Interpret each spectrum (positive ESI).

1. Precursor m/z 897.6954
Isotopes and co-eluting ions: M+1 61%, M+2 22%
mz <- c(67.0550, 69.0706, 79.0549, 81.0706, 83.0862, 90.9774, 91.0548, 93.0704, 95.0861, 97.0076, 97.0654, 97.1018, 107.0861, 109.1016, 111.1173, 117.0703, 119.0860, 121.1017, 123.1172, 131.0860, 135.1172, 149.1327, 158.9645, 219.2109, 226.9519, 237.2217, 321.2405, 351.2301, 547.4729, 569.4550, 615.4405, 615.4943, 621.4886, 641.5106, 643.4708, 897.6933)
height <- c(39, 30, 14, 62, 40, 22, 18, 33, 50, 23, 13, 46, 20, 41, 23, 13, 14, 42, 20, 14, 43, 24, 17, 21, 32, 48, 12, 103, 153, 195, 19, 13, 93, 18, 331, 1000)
assignment <- c("C5H7+", "C5H9+", "C6H7+", "C6H9+", "C6H11+", NA, "C7H7+", "C7H9+", "C7H11+", NA, "C6H9O+", "C7H13+", "C8H11+", "C8H13+", "C8H15+", NA, "C9H11+", "C9H13+", "C9H15+", "C10H11+", "C10H15+", "C11H17+", NA, "C16H27+", NA, "C16H29O+", NA, "C22H32NaO2+", NA, "C35H62NaO4+", "C39H60NaO4+", NA, NA, NA, "C41H64NaO4+", "precursor")
-> Likely formula C57H94O6 ([M+Na]+, ion C57H94NaO6+). Class: Glycerolipids. RT = 1049 s CE 27.5.

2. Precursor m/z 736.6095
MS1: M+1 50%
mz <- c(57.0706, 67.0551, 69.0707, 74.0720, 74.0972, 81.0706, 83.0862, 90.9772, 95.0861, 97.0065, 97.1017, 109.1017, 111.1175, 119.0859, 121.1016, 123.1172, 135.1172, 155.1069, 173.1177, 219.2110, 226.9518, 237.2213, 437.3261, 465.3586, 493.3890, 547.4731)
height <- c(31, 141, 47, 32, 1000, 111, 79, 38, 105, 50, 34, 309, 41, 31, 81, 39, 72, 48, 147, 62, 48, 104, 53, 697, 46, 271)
assignment <- c(NA, "C5H7+", "C5H9+", NA, NA, "C6H9+", "C6H11+", NA, "C7H11+", NA, NA, "C8H13+", "C8H15+", NA, "C9H13+", NA, "C10H15+", "C9H15O2+", "C9H17O3+", "C16H27+", NA, NA, NA, "C28H49O5+", NA, "C35H63O4+")
-> Composition C44H82NO7+; not identified further. Class: Glycerolipids. RT = 678 s CE 27.5.

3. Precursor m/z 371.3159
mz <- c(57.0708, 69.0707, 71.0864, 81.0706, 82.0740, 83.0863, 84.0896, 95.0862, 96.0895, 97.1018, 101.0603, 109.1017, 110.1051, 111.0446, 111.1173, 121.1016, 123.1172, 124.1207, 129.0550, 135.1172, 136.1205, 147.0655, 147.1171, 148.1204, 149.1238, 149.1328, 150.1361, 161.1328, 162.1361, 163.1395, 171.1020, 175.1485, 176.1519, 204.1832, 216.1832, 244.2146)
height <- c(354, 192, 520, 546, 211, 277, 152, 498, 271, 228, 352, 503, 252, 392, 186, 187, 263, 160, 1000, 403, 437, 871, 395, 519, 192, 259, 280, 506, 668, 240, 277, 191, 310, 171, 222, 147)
assignment <- c("C4H9+", "C5H9+", "C5H11+", "C6H9+", NA, "C6H11+", NA, "C7H11+", NA, "C7H13+", "C5H9O2+", "C8H13+", NA, "C6H7O2+", "C8H15+", "C9H13+", "C9H15+", NA, "C6H9O3+", "C10H15+", NA, "C6H11O4+", "C11H15+", NA, NA, "C11H17+", NA, "C12H17+", NA, NA, "C9H15O3+", "C13H19+", NA, NA, NA, NA)
-> Likely formula C22H42O4 ([M+H]+, ion C22H43O4+). RT = 1345 s CE 27.5.
Chance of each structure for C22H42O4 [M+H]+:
- Di(2-ethylhexyl) adipate, CCCCC(CC)COC(=O)CCCCC(=O)OCC(CC)CCCC 0.20
- Dioctyl adipate, CCCCCCCCOC(=O)CCCCC(=O)OCCCCCCCC 0.05
- 6-hexadecan-8-yloxy-6-oxohexanoic acid, CCCCCCCCC(CCCCCCC)OC(=O)CCCCC(=O)O 0.04
- 6-(14-methylpentadecoxy)-6-oxohexanoic acid, CC(C)CCCCCCCCCCCCCOC(=O)CCCCC(=O)O 0.03
- something else 0.68

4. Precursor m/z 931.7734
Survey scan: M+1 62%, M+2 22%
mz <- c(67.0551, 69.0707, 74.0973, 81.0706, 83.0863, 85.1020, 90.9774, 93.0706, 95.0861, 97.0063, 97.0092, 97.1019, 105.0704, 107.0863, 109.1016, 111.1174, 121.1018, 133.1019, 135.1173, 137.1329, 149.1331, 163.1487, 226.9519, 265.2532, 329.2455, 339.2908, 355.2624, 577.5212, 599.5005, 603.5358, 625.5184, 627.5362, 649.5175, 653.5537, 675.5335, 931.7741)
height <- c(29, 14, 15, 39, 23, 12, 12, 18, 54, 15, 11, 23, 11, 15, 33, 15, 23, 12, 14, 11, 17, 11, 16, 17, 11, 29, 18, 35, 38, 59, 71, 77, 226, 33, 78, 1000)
assignment <- c("C5H7+", "C5H9+", NA, "C6H9+", "C6H11+", "C6H13+", NA, "C7H9+", "C7H11+", NA, NA, "C7H13+", "C8H9+", "C8H11+", "C8H13+", "C8H15+", "C9H13+", "C10H13+", "C10H15+", "C10H17+", "C11H17+", "C12H19+", NA, "C18H33O+", "C20H34NaO2+", "C21H39O3+", "C22H36NaO2+", NA, NA, NA, "C39H70NaO4+", NA, "C41H70NaO4+", "C43H73O4+", "C43H72NaO4+", "precursor")
-> Likely formula C59H104O6 ([M+Na]+, ion C59H104NaO6+). RT = 1247 s CE 27.5.

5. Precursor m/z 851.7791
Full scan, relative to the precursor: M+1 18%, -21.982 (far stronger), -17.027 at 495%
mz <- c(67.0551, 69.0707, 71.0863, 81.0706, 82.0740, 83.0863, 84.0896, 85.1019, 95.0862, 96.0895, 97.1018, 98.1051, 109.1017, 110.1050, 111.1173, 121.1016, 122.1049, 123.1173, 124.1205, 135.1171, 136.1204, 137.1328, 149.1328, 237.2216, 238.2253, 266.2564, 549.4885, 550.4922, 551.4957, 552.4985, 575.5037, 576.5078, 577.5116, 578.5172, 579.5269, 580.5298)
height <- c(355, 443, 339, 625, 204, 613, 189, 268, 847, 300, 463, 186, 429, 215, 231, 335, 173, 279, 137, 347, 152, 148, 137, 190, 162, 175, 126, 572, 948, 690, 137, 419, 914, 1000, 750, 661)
assignment <- c("C5H7+", "C5H9+", "C5H11+", "C6H9+", NA, "C6H11+", NA, "C6H13+", "C7H11+", NA, "C7H13+", NA, "C8H13+", NA, "C8H15+", "C9H13+", NA, "C9H15+", NA, "C10H15+", NA, "C10H17+", "C11H17+", "C16H29O+", NA, NA, "C35H65O4+", NA, NA, NA, "C32H67N2O6+", NA, NA, "C36H68NO4+", NA, NA)
-> Composition C52H103N2O6+; not identified further. This ion alone may not settle the call. RT = 1226 s CE 27.5.

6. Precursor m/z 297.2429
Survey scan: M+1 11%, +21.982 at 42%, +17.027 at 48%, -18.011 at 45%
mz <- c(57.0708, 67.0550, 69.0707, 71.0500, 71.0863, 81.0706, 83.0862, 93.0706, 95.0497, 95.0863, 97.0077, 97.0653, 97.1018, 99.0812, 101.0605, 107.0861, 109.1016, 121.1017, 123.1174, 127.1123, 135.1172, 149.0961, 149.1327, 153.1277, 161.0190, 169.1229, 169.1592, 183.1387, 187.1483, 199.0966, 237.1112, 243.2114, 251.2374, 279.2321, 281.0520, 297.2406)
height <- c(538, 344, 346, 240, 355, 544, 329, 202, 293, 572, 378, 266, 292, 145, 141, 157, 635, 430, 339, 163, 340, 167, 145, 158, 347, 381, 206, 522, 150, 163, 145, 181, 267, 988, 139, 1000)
assignment <- c("C4H9+", "C5H7+", "C5H9+", "C4H7O+", "C5H11+", "C6H9+", "C6H11+", "C7H9+", NA, "C7H11+", NA, "C6H9O+", "C7H13+", "C6H11O+", NA, "C8H11+", "C8H13+", "C9H13+", "C9H15+", "C8H15O+", "C10H15+", "C10H13O+", "C11H17+", "C10H17O+", NA, "C10H17O2+", NA, "C11H19O2+", NA, NA, NA, NA, NA, "C18H31O2+ loss of H2O", NA, "precursor")
-> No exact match. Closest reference: FA 16:1 ([M+H]+ 255.2319), shifted by +42.0106 (+C2H2O). Likely C18H32O3, observed as [M+H]+. The formula is firmer than the structure. RT = 1754 s CE 27.5.

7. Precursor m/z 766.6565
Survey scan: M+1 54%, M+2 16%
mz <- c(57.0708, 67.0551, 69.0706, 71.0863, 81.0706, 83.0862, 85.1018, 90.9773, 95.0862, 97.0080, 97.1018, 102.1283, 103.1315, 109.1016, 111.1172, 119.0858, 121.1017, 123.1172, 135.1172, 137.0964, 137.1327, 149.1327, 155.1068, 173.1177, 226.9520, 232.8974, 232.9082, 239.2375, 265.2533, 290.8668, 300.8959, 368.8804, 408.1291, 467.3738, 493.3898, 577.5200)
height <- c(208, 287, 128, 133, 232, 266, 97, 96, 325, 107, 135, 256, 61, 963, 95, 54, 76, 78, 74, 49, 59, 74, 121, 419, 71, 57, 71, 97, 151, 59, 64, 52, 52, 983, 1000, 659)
assignment <- c("C4H9+", "C5H7+", "C5H9+", "C5H11+", "C6H9+", "C6H11+", "C6H13+", NA, "C7H11+", NA, "C7H13+", NA, NA, "C8H13+", "C8H15+", "C9H11+", "C9H13+", "C9H15+", "C10H15+", "C9H13O+", "C10H17+", "C11H17+", "C9H15O2+", "C9H17O3+", NA, NA, NA, "C16H31O+", "C18H33O+", NA, NA, NA, NA, "C28H51O5+", "C30H53O5+", "C37H69O4+")
-> Composition C46H88NO7+; not identified further. Class: Glycerolipids. RT = 837 s CE 27.5.

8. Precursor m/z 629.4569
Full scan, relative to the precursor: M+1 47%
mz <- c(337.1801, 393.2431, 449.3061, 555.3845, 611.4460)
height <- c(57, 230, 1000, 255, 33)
assignment <- c("C14H29N2O5S+", "C18H37N2O5S+", "C22H45N2O5S+", "C30H55N2O5S+ loss of C4H10O", NA)
-> Ion C34H65N2O6S+; neutral C34H64N2O6S, RDBE 4; structure open. RT = 656 s CE 27.5.

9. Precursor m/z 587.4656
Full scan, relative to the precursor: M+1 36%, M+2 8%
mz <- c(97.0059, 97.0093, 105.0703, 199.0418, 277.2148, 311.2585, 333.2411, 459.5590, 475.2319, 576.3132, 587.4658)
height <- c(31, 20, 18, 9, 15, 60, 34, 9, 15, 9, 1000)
assignment <- c(NA, NA, "C8H9+", NA, "C16H30NaO2+", "C19H35O3+", "C19H34NaO3+", NA, NA, NA, "precursor")
-> Likely formula C35H64O5 ([M+Na]+, ion C35H64NaO5+). RT = 631 s CE 27.5.

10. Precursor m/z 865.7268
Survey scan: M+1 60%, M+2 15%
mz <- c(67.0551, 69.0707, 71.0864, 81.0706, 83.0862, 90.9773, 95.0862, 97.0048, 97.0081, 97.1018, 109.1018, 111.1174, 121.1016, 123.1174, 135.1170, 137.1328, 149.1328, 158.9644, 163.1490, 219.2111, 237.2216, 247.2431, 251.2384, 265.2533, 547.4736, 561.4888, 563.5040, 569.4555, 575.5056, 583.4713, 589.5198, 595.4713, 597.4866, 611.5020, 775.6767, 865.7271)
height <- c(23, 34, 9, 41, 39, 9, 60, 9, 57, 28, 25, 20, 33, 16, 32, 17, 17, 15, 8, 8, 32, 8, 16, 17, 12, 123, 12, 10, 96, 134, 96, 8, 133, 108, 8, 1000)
assignment <- c("C5H7+", "C5H9+", "C5H11+", "C6H9+", "C6H11+", NA, "C7H11+", NA, NA, "C7H13+", "C8H13+", "C8H15+", "C9H13+", "C9H15+", "C10H15+", "C10H17+", "C11H17+", NA, "C12H19+", "C16H27+", "C16H29O+", "C18H31+", "C17H31O+", "C18H33O+", NA, NA, NA, "C35H62NaO4+", "C37H67O4+", "C36H64NaO4+", NA, "C37H64NaO4+", "C37H66NaO4+", "C38H68NaO4+", NA, "precursor")
-> Likely formula C54H98O6 ([M+Na]+, ion C54H98NaO6+). Class: Glycerolipids. RT = 1187 s CE 27.5.

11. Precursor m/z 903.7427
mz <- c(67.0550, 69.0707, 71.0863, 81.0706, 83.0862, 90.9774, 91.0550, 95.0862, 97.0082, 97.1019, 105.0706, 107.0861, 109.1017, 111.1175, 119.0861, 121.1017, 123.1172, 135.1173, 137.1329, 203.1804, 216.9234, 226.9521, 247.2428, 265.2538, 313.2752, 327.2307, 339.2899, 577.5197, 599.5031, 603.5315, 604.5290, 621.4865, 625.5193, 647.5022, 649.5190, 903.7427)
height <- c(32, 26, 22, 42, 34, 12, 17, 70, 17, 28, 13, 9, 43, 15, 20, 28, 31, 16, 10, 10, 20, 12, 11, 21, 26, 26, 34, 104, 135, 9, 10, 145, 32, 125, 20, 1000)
assignment <- c("C5H7+", "C5H9+", "C5H11+", "C6H9+", "C6H11+", NA, "C7H7+", "C7H11+", NA, "C7H13+", "C8H9+", "C8H11+", "C8H13+", "C8H15+", "C9H11+", "C9H13+", "C9H15+", "C10H15+", "C10H17+", "C15H23+", NA, NA, "C18H31+", "C18H33O+", "C19H37O3+", "C20H32NaO2+", "C21H39O3+", NA, "C37H68NaO4+", NA, NA, "C39H66NaO4+", "C39H70NaO4+", "C41H68NaO4+", "C41H70NaO4+", "precursor")
-> Likely formula C57H100O6 ([M+Na]+, ion C57H100NaO6+). Class: Glycerolipids. RT = 1208 s CE 27.5.

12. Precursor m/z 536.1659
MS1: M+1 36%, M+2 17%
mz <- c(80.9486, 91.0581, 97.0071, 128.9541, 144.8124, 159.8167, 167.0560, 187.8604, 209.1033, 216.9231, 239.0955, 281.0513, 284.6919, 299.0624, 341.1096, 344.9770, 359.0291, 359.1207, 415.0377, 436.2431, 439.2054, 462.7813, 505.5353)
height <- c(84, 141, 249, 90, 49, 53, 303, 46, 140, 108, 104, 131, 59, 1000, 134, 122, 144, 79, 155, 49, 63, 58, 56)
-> Unassigned. RT = 653 s CE 27.5.

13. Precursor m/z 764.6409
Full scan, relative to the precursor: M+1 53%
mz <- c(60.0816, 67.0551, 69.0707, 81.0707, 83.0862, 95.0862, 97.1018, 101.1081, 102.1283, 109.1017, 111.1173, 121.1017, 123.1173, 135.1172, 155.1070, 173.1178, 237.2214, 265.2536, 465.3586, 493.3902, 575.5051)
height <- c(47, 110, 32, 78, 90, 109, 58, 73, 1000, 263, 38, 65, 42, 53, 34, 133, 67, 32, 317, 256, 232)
assignment <- c(NA, "C5H7+", NA, "C6H9+", "C6H11+", "C7H11+", "C7H13+", NA, NA, "C8H13+", NA, "C9H13+", "C9H15+", "C10H15+", NA, "C9H17O3+", "C16H29O+", NA, "C28H49O5+", "C30H53O5+", "C37H67O4+")
-> Composition C46H86NO7+; not identified further. Class: Glycerolipids. RT = 754 s CE 27.5.

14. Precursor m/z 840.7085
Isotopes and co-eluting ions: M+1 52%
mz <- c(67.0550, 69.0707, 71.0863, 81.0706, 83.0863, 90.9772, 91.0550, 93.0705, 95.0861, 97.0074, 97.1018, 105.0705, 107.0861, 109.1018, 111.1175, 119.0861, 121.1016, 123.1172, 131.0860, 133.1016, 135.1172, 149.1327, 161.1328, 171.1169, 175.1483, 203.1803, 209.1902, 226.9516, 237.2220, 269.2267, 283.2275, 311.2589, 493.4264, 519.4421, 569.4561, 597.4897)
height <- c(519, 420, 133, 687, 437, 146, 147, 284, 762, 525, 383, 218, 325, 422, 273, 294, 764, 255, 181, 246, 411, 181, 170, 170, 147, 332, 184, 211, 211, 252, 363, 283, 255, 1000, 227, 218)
assignment <- c("C5H7+", "C5H9+", "C5H11+", "C6H9+", "C6H11+", NA, "C7H7+", "C7H9+", "C7H11+", NA, "C7H13+", "C8H9+", "C8H11+", "C8H13+", "C8H15+", "C9H11+", "C9H13+", "C9H15+", "C10H11+", "C10H13+", "C10H15+", "C11H17+", "C12H17+", "C13H15+", "C13H19+", "C15H23+", "C14H25O+", NA, "C16H29O+", "C20H29+", "C17H31O3+", "C19H35O3+", "C31H57O4+", "C33H59O4+", NA, "C39H65O4+")
-> Level 3: TG 50:6 | C53H90O6 | [M+NH4]+. RT = 1016 s CE 27.5.

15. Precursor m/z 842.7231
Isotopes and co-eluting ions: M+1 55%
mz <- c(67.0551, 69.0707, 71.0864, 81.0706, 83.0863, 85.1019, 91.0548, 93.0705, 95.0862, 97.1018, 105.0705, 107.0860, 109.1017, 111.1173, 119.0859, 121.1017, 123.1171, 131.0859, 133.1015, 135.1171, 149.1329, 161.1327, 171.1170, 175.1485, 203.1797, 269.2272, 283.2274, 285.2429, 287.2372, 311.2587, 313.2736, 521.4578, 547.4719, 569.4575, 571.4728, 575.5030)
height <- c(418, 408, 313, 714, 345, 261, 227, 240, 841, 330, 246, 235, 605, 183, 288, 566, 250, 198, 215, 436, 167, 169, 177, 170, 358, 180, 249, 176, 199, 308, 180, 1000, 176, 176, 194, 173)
assignment <- c("C5H7+", "C5H9+", "C5H11+", "C6H9+", "C6H11+", "C6H13+", "C7H7+", "C7H9+", "C7H11+", "C7H13+", "C8H9+", "C8H11+", "C8H13+", "C8H15+", "C9H11+", "C9H13+", "C9H15+", "C10H11+", "C10H13+", "C10H15+", "C11H17+", "C12H17+", "C13H15+", "C13H19+", "C15H23+", "C20H29+", "C17H31O3+", "C17H33O3+", NA, "C19H35O3+", NA, "C33H61O4+", NA, "C37H61O4+", "C37H63O4+", NA)
-> Likely formula C53H92O6 ([M+NH4]+, ion C53H96NO6+). Class: Glycerolipids. RT = 1086 s CE 27.5.

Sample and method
Organism: Homo sapiens
Acquired on: Thermo Q Exactive Orbitrap
Method: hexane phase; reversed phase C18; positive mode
Extract: hexane phase
Strain: TERT-hWA
Material: Adipocyte spheroids
Time: day 6
Treatment: adipogenic differentiation cocktail
Data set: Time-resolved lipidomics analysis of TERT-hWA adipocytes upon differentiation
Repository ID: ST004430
